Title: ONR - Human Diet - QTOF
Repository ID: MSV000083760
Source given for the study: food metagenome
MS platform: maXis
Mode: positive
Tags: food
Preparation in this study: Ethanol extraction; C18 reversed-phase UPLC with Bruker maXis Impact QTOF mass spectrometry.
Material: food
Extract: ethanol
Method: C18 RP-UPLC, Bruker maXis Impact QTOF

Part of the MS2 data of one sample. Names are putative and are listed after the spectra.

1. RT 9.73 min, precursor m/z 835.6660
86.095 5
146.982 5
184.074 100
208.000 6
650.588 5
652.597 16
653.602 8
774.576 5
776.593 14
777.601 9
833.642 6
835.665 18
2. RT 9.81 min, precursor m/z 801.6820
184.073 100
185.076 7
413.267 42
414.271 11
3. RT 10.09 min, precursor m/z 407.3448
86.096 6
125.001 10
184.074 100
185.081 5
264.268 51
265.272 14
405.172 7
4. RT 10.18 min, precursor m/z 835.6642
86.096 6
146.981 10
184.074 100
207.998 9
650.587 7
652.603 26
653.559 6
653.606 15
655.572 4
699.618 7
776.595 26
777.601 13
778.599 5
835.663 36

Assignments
1 (835.6660): The ion is C47H93N2NaO6P+.
2 (801.6820): Fragments are those of a sphingomyelin. Mass fits SM 41:1;O2, C46H93N2O6P, as [M+H]+. Only the total of carbons and double bonds is known.
3 (407.3448): Not annotated.
4 (835.6642): The ion is C47H93N2NaO6P+.
